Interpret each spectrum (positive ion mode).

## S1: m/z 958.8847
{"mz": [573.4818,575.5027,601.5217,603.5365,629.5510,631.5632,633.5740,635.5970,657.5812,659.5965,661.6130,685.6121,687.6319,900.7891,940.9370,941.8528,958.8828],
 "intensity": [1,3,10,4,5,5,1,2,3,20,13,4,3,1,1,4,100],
 "ion": ["","C37H67O4+","C39H69O4+","C39H71O4+","C41H73O4+","C41H75O4+","","C41H79O4+","C43H77O4+","C43H79O4+","C43H81O4+","C45H81O4+","C45H83O4+","","","C61H113O6+ (NH3 lost)","C61H116NO6+ precursor"]}
Which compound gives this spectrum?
Tentative composition C61H116NO6+. Retention 11.1 min.

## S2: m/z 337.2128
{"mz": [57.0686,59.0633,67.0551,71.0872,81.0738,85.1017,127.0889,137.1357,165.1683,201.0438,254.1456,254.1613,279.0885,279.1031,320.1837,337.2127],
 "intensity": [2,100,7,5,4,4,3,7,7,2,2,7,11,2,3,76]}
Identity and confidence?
No confident match or formula. Retention 8.0 min.

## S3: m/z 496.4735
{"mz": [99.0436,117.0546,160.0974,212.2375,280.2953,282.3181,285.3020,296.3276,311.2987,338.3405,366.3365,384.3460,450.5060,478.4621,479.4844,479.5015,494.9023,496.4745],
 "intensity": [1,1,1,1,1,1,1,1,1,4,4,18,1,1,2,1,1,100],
 "ion": ["","","C7H14NO3+","C14H30N+","","","","","","C22H44NO+","C23H44NO2+","C23H46NO3+","","C31H60NO2+ (H2O lost)","","","","C31H62NO3+ precursor"]}
Best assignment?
Ion C31H62NO3+; neutral C31H61NO3, RDBE 2; structure open. Retention 7.9 min.

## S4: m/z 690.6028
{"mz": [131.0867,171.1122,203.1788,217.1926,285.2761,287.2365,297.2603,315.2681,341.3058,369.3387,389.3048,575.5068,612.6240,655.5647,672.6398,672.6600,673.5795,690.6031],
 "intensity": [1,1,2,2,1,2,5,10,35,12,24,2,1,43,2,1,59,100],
 "ion": ["","","C15H23+","","","","","C22H35O+","C21H41O3+","C26H43N+•","C25H41O3+","","","C43H75O4+ (H2O + NH3 lost)","","","C43H77O5+ (NH3 lost)","C43H80NO5+ precursor"]}
What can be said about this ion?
Composition C43H80NO5+; not identified further. Confidence 1.00. Retention 8.5 min.

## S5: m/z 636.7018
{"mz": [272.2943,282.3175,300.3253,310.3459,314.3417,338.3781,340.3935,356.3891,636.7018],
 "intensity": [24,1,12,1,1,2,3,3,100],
 "ion": ["C17H38NO+","","C19H42NO+","C21H44N+","","C23H48N+","C23H50N+","C23H50NO+","C43H90NO+ precursor"]}
Best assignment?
Tentative composition C43H90NO+. Confidence 0.64. Retention 11.5 min.

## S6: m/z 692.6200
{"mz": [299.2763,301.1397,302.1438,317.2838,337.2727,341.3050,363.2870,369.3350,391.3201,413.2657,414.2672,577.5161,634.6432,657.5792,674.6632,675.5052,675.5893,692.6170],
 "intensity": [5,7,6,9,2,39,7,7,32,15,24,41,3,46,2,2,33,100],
 "ion": ["","","","C22H37O+","","C21H41O3+","","C23H45O3+","C25H43O3+","","","C37H69O4+","","C43H77O4+ (H2O + NH3 lost)","","","C43H79O5+ (NH3 lost)","C43H82NO5+ precursor"]}
Which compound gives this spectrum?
Head-group and chain ions give diacylglycerol: DG 18:0_22:3, C43H78O5, [M+NH4]+. Double-bond positions are not determined. Retention 8.7 min.

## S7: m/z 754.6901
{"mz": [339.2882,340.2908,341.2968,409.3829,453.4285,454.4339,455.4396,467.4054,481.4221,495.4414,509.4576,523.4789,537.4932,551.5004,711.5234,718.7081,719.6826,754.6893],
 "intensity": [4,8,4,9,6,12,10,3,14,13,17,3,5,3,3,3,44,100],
 "ion": ["C21H39O3+","","","C30H49+","C29H57O3+","","","","","C31H59O4+","C32H61O4+","","","","","","","C46H92NO6+ precursor"]}
Annotation?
Composition C46H92NO6+; not identified further. Class: Glycerolipids. Confidence 0.99. Retention 9.9 min.

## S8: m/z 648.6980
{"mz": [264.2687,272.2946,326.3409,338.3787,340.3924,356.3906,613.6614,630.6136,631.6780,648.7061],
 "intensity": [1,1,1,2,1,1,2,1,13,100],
 "ion": ["C18H34N+","C17H38NO+","C21H44NO+","C23H48N+","C23H50N+","C23H50NO+","","","C44H87O+ (NH3 lost)","C44H90NO+ precursor"]}
Best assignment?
Composition C44H90NO+; not identified further. Confidence 0.92. Retention 11.3 min.

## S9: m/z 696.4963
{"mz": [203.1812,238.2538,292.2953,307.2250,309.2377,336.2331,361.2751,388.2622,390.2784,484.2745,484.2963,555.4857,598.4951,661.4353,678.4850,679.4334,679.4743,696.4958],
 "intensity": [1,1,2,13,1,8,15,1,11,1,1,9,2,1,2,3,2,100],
 "ion": ["","C16H32N+","","","","C23H30NO+","C23H37O3+","C20H39NO4P+","C20H41NO4P+","","","","C35H69NO4P+ (C4H2O3 lost)","","C39H69NO6P+ (H2O lost)","","","C39H71NO7P+ precursor"]}
Annotation?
Composition C39H71NO7P+; not identified further. Confidence 0.99. Retention 6.0 min.

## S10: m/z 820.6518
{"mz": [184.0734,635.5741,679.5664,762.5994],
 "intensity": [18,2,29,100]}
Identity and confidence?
Unknown. Retention 7.3 min.

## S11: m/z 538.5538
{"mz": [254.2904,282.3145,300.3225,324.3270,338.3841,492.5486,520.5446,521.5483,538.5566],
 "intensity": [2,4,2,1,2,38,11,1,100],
 "ion": ["","C19H40N+","","","","C34H70N+ (CH2O2 lost)","C35H70NO+ (H2O lost)","","C35H72NO2+ precursor"]}
What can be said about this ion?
Ion C35H72NO2+, likely [M+H]+ of C35H71NO2; structure open. Confidence 0.95. Retention 9.1 min.

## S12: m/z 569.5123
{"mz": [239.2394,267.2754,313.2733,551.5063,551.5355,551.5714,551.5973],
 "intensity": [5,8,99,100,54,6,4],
 "ion": ["","","C19H37O3+","C35H67O4+ (H2O lost)","","",""]}
Best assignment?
Ion C35H69O5+, likely [M+H]+ of C35H68O5; structure open. Class: Glycerolipids. Confidence 0.96. Retention 7.1 min.

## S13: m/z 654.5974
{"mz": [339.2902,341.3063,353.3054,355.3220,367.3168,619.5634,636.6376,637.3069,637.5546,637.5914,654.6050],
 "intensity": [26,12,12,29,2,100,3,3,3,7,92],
 "ion": ["C21H39O3+","C21H41O3+","C22H41O3+","C22H43O3+","","C40H75O4+ (H2O + NH3 lost)","","","","","C40H80NO5+ precursor"]}
Best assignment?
Ion C40H80NO5+, likely [M+NH4]+ of C40H76O5; structure open. Confidence 0.98. Retention 8.7 min.

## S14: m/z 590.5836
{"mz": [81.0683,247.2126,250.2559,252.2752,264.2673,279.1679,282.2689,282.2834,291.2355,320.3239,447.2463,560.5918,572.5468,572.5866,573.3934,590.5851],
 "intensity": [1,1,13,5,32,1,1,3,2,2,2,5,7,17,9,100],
 "ion": ["","","","","C18H34N+","","","","","","","","","","","C39H76NO2+ precursor"]}
Best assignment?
ceramide; Cer 18:1;O2/21:0; C39H77NO3; [M+H-H2O]+. Retention 8.2 min.

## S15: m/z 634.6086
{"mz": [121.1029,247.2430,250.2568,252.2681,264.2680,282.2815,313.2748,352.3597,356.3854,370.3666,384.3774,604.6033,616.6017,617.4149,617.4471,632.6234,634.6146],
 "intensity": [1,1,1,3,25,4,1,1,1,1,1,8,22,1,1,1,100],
 "ion": ["","C18H31+","","C17H34N+","C18H34N+","","","","","C23H48NO2+","","C40H78NO2+ (CH2O lost)","C41H78NO2+ (H2O lost)","","","","C41H80NO3+ precursor"]}
Which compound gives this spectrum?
Composition C41H80NO3+; not identified further. Class: Sphingolipids. Confidence 1.00. Retention 8.0 min.

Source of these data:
Species: Mus musculus
Study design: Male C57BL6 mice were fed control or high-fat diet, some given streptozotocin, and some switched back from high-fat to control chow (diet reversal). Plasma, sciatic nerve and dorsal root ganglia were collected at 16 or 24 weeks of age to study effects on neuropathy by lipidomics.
Material: dorsal root ganglia
Time: 16 weeks of age
Strain: C57BL/6
Treatment: control diet
Dataset: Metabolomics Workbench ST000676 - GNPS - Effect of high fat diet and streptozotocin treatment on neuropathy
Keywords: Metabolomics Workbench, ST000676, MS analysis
